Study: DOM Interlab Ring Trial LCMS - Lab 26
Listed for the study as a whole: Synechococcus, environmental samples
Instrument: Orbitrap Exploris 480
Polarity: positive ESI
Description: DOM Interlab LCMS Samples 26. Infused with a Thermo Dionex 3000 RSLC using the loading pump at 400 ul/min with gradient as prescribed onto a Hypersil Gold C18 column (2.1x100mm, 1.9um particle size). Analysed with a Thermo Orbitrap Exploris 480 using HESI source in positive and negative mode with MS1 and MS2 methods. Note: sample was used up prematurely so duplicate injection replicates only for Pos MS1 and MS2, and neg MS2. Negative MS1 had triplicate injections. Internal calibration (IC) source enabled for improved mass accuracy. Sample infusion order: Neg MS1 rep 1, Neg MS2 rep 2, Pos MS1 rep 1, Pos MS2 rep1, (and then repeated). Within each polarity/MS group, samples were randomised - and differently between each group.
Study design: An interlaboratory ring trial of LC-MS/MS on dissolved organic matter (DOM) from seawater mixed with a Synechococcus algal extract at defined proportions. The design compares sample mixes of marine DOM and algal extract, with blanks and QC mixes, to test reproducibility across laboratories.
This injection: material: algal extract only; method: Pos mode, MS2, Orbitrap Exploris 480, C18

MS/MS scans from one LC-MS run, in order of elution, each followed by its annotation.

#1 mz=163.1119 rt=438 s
[163.1118,100] "C11H15O+ (precursor)",[152.0814,1],[145.1011,22] "C11H13+ (H2O lost)",[141.0510,2],[135.1168,36] "C10H15+ (CO lost)",[135.0805,3] "C9H11O+ (C2H4 lost)",[130.0775,1],[123.0403,3],[121.1011,11] "C9H13+ (C2H2O lost)",[121.0648,3] "C8H9O+ (C3H6 lost)",
[119.0855,3] "C9H11+ (C2H4O lost)",[118.0348,1],[117.0698,1],[107.0855,25] "C8H11+ (C3H4O lost)",[107.0492,1],[105.0698,3] "C8H9+ (C3H6O lost)",[100.0243,2],[93.0698,10] "C7H9+ (C4H6O lost)",[91.0541,1],[83.0491,2] "C5H7O+ (C6H8 lost)",
[81.0699,1],[79.0541,1],[69.0335,5] "C4H5O+ (C7H10 lost)",[55.0178,1]
Interpretation: The ion is C11H15O+. (p = 1.00)

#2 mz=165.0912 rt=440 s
[165.0911,100] "C10H13O2+ (precursor)",[163.1120,27],[151.0047,4],[147.1165,8],[147.1082,6],[147.0807,23] "C10H11O+ (H2O lost)",[143.0487,9],[141.9785,4],[137.1237,13],[137.0961,15] "C9H13O+ (CO lost)",
[135.1169,7],[125.0377,12],[123.0805,26] "C8H11O+ (C2H2O lost)",[121.1011,53] "C9H13+ (CO2 lost)",[120.0323,8],[119.0855,20] "C9H11+ (CH2O2 lost)",[109.1013,10] "C8H13+ (C2O2 lost)",[107.0856,14] "C8H11+ (C2H2O2 lost)",[105.0700,10] "C8H9+ (C2H4O2 lost)",[102.0217,7],
[95.0855,8] "C7H11+ (C3H2O2 lost)",[95.0491,11] "C6H7O+ (C4H6O lost)",[94.0732,4],[93.0699,10] "C7H9+ (C3H4O2 lost)",[91.0542,5] "C7H7+ (C3H6O2 lost)",[83.0494,4] "C5H7O+ (C5H6O lost)",[43.0179,4] "C2H3O+ (C8H10O lost)"
Interpretation: The ion is C10H13O2+. (p = 1.00).
Possible structures for C10H12O2 [M+H]+ (probability): Duroquinone, CC1=C(C)C(=O)C(C)=C(C)C1=O, p=32%; 5,6-dimethylcyclohexa-1,5-diene-1,3-dicarbaldehyde, CC1=C(C)C(C=O)=CC(C=O)C1, p=9%; 6-methylbicyclo[4.1.0]hept-2-ene-1,2-dicarbaldehyde, CC12CCC=C(C=O)C1(C=O)C2, p=7%; none of these, p=52%

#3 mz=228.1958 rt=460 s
[228.1958,51] "C13H26NO2+ (precursor)",[211.1692,27] "C13H23O2+ (NH3 lost)",[210.1851,5] "C13H24NO+ (H2O lost)",[203.0823,6],[202.0777,30],[193.1587,58] "C13H21O+ (H2O + NH3 lost)",[186.9566,6],[181.9508,5],[175.1481,94] "C13H19+ (2 H2O + NH3 lost)",[163.9399,5],
[151.1481,15] "C11H19+ (C2H7NO2 lost)",[149.1325,7] "C11H17+ (C2H9NO2 lost)",[147.1168,13] "C11H15+ (C2H11NO2 lost)",[137.0961,10],[135.1168,7] "C10H15+ (C3H11NO2 lost)",[133.1012,17] "C10H13+ (C3H13NO2 lost)",[125.0960,5] "C8H13O+ (C5H13NO lost)",[123.1168,11] "C9H15+ (C4H11NO2 lost)",[123.0804,6] "C8H11O+ (C5H15NO lost)",[121.1013,7] "C9H13+ (C4H13NO2 lost)",
[119.0855,14] "C9H11+ (C4H15NO2 lost)",[111.1167,5] "C8H15+ (C5H11NO2 lost)",[111.0804,12] "C7H11O+ (C6H15NO lost)",[109.1012,70] "C8H13+ (C5H13NO2 lost)",[107.0855,8] "C8H11+ (C5H15NO2 lost)",[99.0805,5] "C6H11O+ (C7H15NO lost)",[97.1011,35] "C7H13+ (C6H13NO2 lost)",[97.0647,11] "C6H9O+ (C7H17NO lost)",[95.0855,100] "C7H11+ (C6H15NO2 lost)",[93.0698,8] "C7H9+ (C6H17NO2 lost)",
[85.0648,5] "C5H9O+ (C8H17NO lost)",[83.0855,52] "C6H11+ (C7H15NO2 lost)",[81.0698,35] "C6H9+ (C7H17NO2 lost)",[69.0699,20] "C5H9+ (C8H17NO2 lost)",[67.0542,22] "C5H7+ (C8H19NO2 lost)",[55.0542,11] "C4H7+ (C9H19NO2 lost)"
Interpretation: The ion is C13H26NO2+. (p = 1.00)

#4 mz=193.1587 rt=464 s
[193.1587,100] "C13H21O+ (precursor)",[178.9900,4],[175.1481,53] "C13H19+ (H2O lost)",[175.1118,11],[175.0753,6],[165.1272,4] "C11H17O+ (C2H4 lost)",[155.9742,5],[151.1118,13] "C10H15O+ (C3H6 lost)",[151.0757,6],[149.1326,11] "C11H17+ (C2H4O lost)",
[147.1169,23] "C11H15+ (C2H6O lost)",[147.0804,5],[137.0966,5] "C9H13O+ (C4H8 lost)",[135.1168,8] "C10H15+ (C3H6O lost)",[135.0805,7] "C9H11O+ (C4H10 lost)",[133.1011,27] "C10H13+ (C3H8O lost)",[125.9645,4],[123.1170,7] "C9H15+ (C4H6O lost)",[123.0809,7] "C8H11O+ (C5H10 lost)",[121.1013,10] "C9H13+ (C4H8O lost)",
[119.0855,18] "C9H11+ (C4H10O lost)",[111.0803,5] "C7H11O+ (C6H10 lost)",[109.1011,16] "C8H13+ (C5H8O lost)",[109.0648,4] "C7H9O+ (C6H12 lost)",[107.9599,6],[107.0856,12] "C8H11+ (C5H10O lost)",[105.0699,11] "C8H9+ (C5H12O lost)",[97.0649,5] "C6H9O+ (C7H12 lost)",[95.0855,18] "C7H11+ (C6H10O lost)",[93.0699,12] "C7H9+ (C6H12O lost)",
[91.0541,4] "C7H7+ (C6H14O lost)",[85.0647,4] "C5H9O+ (C8H12 lost)",[81.0699,16] "C6H9+ (C7H12O lost)",[79.0542,5] "C6H7+ (C7H14O lost)",[67.0543,6] "C5H7+ (C8H14O lost)",[57.0699,4] "C4H9+ (C9H12O lost)"
Interpretation: The ion is C13H21O+. Possibly formed in the source. (p = 1.00)

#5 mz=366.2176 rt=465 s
[366.2178,100] "C22H28N3O2+ (precursor)",[348.2071,12] "C22H26N3O+ (H2O lost)",[253.1836,1],[250.1340,1],[230.1531,1],[212.1183,37] "C13H14N3+ (C9H14O2 lost)",[211.1099,1],[203.0847,5],[202.0777,30],[195.0919,1],
[150.0909,1],[137.0963,1],[134.0602,6] "C8H8NO+",[96.0563,1],[94.0652,1],[82.9878,1],[78.0494,1],[55.0361,1]
Interpretation: Best ion formula, uncertain: C22H28N3O2+. (p = 0.61)

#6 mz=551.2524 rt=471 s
[551.2502,46] "C23H37F2N4O9+ (precursor)",[367.2474,3],[325.2373,27] "C19H33O4+",[269.2112,13] "C16H29O3+",[265.0381,2],[251.2004,24] "C16H27O2+",[233.1905,3],[223.2056,43] "C15H27O+",[209.0118,2],[205.1954,5],
[203.0824,10],[202.0777,53],[191.0009,7] "C4HF2N4O3+",[163.1117,2],[155.1066,100] "C9H15O2+",[141.1274,39] "C9H17O+",[139.1115,3],[135.1168,2],[132.9953,4],[127.0390,6] "C6H7O3+",
[123.1171,8] "C9H15+",[121.1013,6] "C9H13+",[113.0961,19] "C7H13O+",[111.0440,7] "C6H7O2+",[109.1013,5] "C8H13+",[109.0283,6] "C6H5O2+",[99.0441,5] "C5H7O2+",[97.1013,2],[95.0854,7] "C7H11+",[85.1012,11] "C6H13+",
[85.0284,5] "C4H5O2+",[83.0856,2],[81.0698,9] "C6H9+",[73.0284,6] "C3H5O2+",[69.0336,2],[67.0543,2]
Interpretation: Level 4: C23H36F2N4O9 | [M+H]+.

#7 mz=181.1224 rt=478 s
[181.1223,100] "C11H17O2+ (precursor)",[163.1118,10] "C11H15O+ (H2O lost)",[153.1274,1] "C10H17O+ (CO lost)",[145.1012,2] "C11H13+ (2 H2O lost)",[139.0754,2] "C8H11O2+ (C3H6 lost)",[135.1169,11] "C10H15+ (CH2O2 lost)",[125.0597,1] "C7H9O2+ (C4H8 lost)",[123.0805,1] "C8H11O+ (C3H6O lost)",[121.1012,3] "C9H13+ (C2H4O2 lost)",[119.0854,1] "C9H11+ (C2H6O2 lost)",
[109.1012,1] "C8H13+ (C3H4O2 lost)",[107.0855,4] "C8H11+ (C3H6O2 lost)",[95.0855,3] "C7H11+ (C4H6O2 lost)",[93.0698,1] "C7H9+ (C4H8O2 lost)",[81.0699,1] "C6H9+ (C5H8O2 lost)",[59.0492,1] "C3H7O+ (C8H10O lost)"
Interpretation: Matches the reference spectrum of Dihydroactinidiolide. Formula C11H16O2, ion [M+H]+, structure CC1(C)CCCC2(C)OC(=O)C=C12.

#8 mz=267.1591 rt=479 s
[267.1592,98] "C15H23O4+ (precursor)",[249.1846,5],[249.1485,52] "C15H21O3+ (H2O lost)",[231.1385,3],[209.0782,3],[207.1382,3],[203.0848,7],[202.0777,39],[197.0810,3],[193.0860,18] "C11H13O3+ (C4H10O lost)",
[181.0857,3],[179.0703,4],[169.0862,4] "C9H13O3+ (C6H10O lost)",[165.1275,100] "C11H17O+ (C4H6O3 lost)",[151.1119,3],[147.1169,5] "C11H15+ (C4H8O4 lost)",[137.0963,3],[133.1012,2],[123.0806,3],[121.1013,5] "C9H13+ (C6H10O4 lost)",
[109.1013,2],[109.0648,5] "C7H9O+ (C8H14O3 lost)",[107.0856,3],[103.0389,36] "C4H7O3+ (C11H16O lost)",[95.0854,2],[95.0492,6] "C6H7O+ (C9H16O3 lost)",[93.0698,2],[85.0283,3],[69.0698,2]
Interpretation: The ion is C15H23O4+. (p = 1.00)

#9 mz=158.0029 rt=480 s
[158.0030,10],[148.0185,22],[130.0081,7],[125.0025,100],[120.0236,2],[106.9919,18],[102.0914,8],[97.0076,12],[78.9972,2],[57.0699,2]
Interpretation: Unassigned.

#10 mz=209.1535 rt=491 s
[209.1536,36] "C13H21O2+ (precursor)",[203.0827,6],[202.0777,41],[191.1431,100] "C13H19O+ (H2O lost)",[191.1068,4],[173.1325,27] "C13H17+ (2 H2O lost)",[167.1430,3],[167.1068,4] "C10H15O2+ (C3H6 lost)",[163.1479,4],[163.1119,5] "C11H15O+ (C2H6O lost)",
[151.1119,3],[149.1325,100] "C11H17+ (C2H4O2 lost)",[149.0964,4],[147.1168,12] "C11H15+ (C2H6O2 lost)",[145.1015,4],[135.1169,3],[135.0805,21] "C9H11O+ (C4H10O lost)",[133.1012,12] "C10H13+ (C3H8O2 lost)",[123.1169,4] "C9H15+ (C4H6O2 lost)",[123.0806,4] "C8H11O+ (C5H10O lost)",
[121.1012,28] "C9H13+ (C4H8O2 lost)",[119.0855,3],[109.1011,9] "C8H13+ (C5H8O2 lost)",[109.0649,3],[107.0855,22] "C8H11+ (C5H10O2 lost)",[105.0700,3],[99.0805,2],[97.0648,7] "C6H9O+ (C7H12O lost)",[95.0855,6] "C7H11+ (C6H10O2 lost)",[93.0698,12] "C7H9+ (C6H12O2 lost)",
[85.0648,6] "C5H9O+ (C8H12O lost)",[81.0700,5] "C6H9+ (C7H12O2 lost)",[71.0492,4] "C4H7O+ (C9H14O lost)",[69.0699,4],[67.0542,2],[61.0285,4] "C2H5O2+ (C11H16 lost)"
Interpretation: The ion is C13H21O2+. (p = 1.00).
Possible structures for C13H20O2 [M+H]+ (probability): CC(=O)C=CC12OC1(C)CCCC2(C)C, p=11%; 3,3,5-trimethyl-4-[(E)-3-oxobut-1-enyl]cyclohexan-1-one, CC(=O)C=CC1C(C)CC(=O)CC1(C)C, p=3%; none of these, p=86%

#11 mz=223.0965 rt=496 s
[223.0946,5] "C12H15O4+ (precursor)",[205.1225,2],[203.0835,3],[202.0777,17],[199.9967,4],[177.0546,50] "C10H9O3+ (C2H6O lost)",[176.9804,2],[163.1117,2],[149.0233,100] "C8H5O3+ (C4H10O lost)"
Interpretation: Best structure, with high confidence: Diethyl phthalate, CCOC(=O)c1ccccc1C(=O)OCC (C12H14O4, [M+H]+). (p = 0.93).
Possible structures for C12H14O4 [M+H]+ (probability): Diethyl phthalate, CCOC(=O)c1ccccc1C(=O)OCC, p=93%; none of these, p=7%

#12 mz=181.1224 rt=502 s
[181.1223,100] "C11H17O2+ (precursor)",[163.1117,10] "C11H15O+ (H2O lost)",[153.1274,1] "C10H17O+ (CO lost)",[145.1011,2] "C11H13+ (2 H2O lost)",[139.0754,3] "C8H11O2+ (C3H6 lost)",[137.1323,1] "C10H17+ (CO2 lost)",[135.1168,10] "C10H15+ (CH2O2 lost)",[135.0804,1],[125.0597,1] "C7H9O2+ (C4H8 lost)",[123.0804,2] "C8H11O+ (C3H6O lost)",
[121.1012,5] "C9H13+ (C2H4O2 lost)",[121.0648,1] "C8H9O+ (C3H8O lost)",[119.0856,1] "C9H11+ (C2H6O2 lost)",[109.1011,1] "C8H13+ (C3H4O2 lost)",[107.0855,4] "C8H11+ (C3H6O2 lost)",[97.0647,1] "C6H9O+ (C5H8O lost)",[95.0855,3] "C7H11+ (C4H6O2 lost)",[93.0698,2] "C7H9+ (C4H8O2 lost)",[81.0699,1] "C6H9+ (C5H8O2 lost)",[79.0542,1] "C6H7+ (C5H10O2 lost)",
[69.0699,1] "C5H9+ (C6H8O2 lost)"
Interpretation: Putatively Dihydroactinidiolide (C11H16O2, [M+H]+): CC1(C)CCCC2(C)OC(=O)C=C12

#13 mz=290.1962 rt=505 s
[272.2311,2],[272.2007,11],[272.1646,3],[242.2471,3],[241.1434,56] "C13H21O4+ (CH7NO lost)",[227.1279,100] "C12H19O4+ (C2H9NO lost)",[209.1171,22] "C12H17O3+ (C2H11NO2 lost)",[203.0820,10],[202.0777,61],[191.1068,38] "C12H15O2+ (C2H13NO3 lost)",
[181.1225,28] "C11H17O2+ (C3H11NO3 lost)",[173.0962,5] "C12H13O+ (C2H15NO4 lost)",[169.0864,3],[163.1118,16] "C11H15O+ (C3H13NO4 lost)",[160.2071,2],[153.1277,8] "C10H17O+ (C4H11NO4 lost)",[149.0965,2],[147.1165,2],[145.1008,3],[115.0394,2],
[111.0440,10] "C6H7O2+ (C8H21NO3 lost)",[109.1014,4] "C8H13+ (C6H15NO5 lost)",[101.0597,2],[94.1246,2]
Interpretation: Ion C14H28NO5+, likely [M+NH4]+ of C14H24O5; structure open. (p = 0.96)

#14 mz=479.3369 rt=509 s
[479.3348,25] "C28H47O6+ (precursor)",[203.0852,22],[202.0777,100],[189.1126,5] "C9H17O4+",[132.0257,3],[125.0958,7] "C8H13O+",[121.1010,4] "C9H13+",[109.1011,5] "C8H13+",[107.0853,5] "C8H11+",[82.0195,3],
[81.0700,3],[76.9512,3],[67.0541,5] "C5H7+"
Interpretation: The ion is best explained as C28H47O6+.

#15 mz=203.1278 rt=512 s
[203.1280,85] "C10H19O4+ (precursor)",[189.1124,7] "C9H17O4+ (CH2 lost)",[185.1323,3],[185.1172,3],[185.0970,3],[175.1116,3],[171.1020,6] "C9H15O3+ (CH4O lost)",[161.0964,5],[157.1225,9] "C9H17O2+ (CH2O2 lost)",[157.1007,4],
[153.0912,15] "C9H13O2+ (CH6O2 lost)",[143.1066,3],[135.0804,17] "C9H11O+ (CH8O3 lost)",[125.0961,100] "C8H13O+ (C2H6O3 lost)",[121.1010,3],[109.1014,3],[107.0855,24] "C8H11+ (C2H8O4 lost)",[97.1011,63] "C7H13+ (C3H6O4 lost)",[95.0856,3],[93.0700,7] "C7H9+ (C3H10O4 lost)",
[83.0855,19] "C6H11+ (C4H8O4 lost)",[81.0699,7] "C6H9+ (C4H10O4 lost)",[79.0543,4] "C6H7+ (C4H12O4 lost)",[69.0336,5] "C4H5O+ (C6H14O3 lost)",[67.0542,6] "C5H7+ (C5H12O4 lost)",[55.0542,10] "C4H7+ (C6H12O4 lost)"
Interpretation: The ion is C10H19O4+. Possibly formed in the source. (p = 1.00)

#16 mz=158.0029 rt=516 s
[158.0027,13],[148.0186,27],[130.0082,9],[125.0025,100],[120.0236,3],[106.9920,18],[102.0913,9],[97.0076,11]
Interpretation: No annotation.

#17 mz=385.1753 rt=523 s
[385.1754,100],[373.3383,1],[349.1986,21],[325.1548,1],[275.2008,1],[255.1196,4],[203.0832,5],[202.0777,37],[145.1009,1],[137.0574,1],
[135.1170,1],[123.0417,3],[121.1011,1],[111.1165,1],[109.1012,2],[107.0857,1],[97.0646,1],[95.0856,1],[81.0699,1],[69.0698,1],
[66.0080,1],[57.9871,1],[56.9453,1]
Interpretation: Unassigned.

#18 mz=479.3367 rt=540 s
[479.3369,100] "C28H47O6+ (precursor)",[461.3268,3] "C28H45O5+ (H2O lost)",[245.1384,6] "C12H21O5+",[235.2059,7] "C16H27O+",[227.1278,9] "C12H19O4+",[217.1949,4] "C16H25+",[203.0826,8],[202.0777,54],[189.1123,22] "C9H17O4+",[171.1017,6] "C9H15O3+",
[153.0910,2] "C9H13O2+",[149.1328,3] "C11H17+",[147.1170,3] "C11H15+",[143.1066,3] "C8H15O2+",[135.1167,4] "C10H15+",[133.1013,4] "C10H13+",[125.0961,29] "C8H13O+",[123.1170,4] "C9H15+",[121.1011,4] "C9H13+",[119.0854,4] "C9H11+",
[109.1010,15] "C8H13+",[107.0855,11] "C8H11+",[105.0697,3] "C8H9+",[99.0803,3] "C6H11O+",[97.1011,24] "C7H13+",[97.0645,2] "C6H9O+",[95.0855,22] "C7H11+",[93.0698,7] "C7H9+",[91.0541,3] "C7H7+",[83.0855,11] "C6H11+",
[83.0490,2] "C5H7O+",[81.0698,15] "C6H9+",[79.0542,3] "C6H7+",[69.0699,7] "C5H9+",[67.0542,14] "C5H7+",[55.0542,5] "C4H7+"
Interpretation: The ion is C28H47O6+. (p = 0.96)
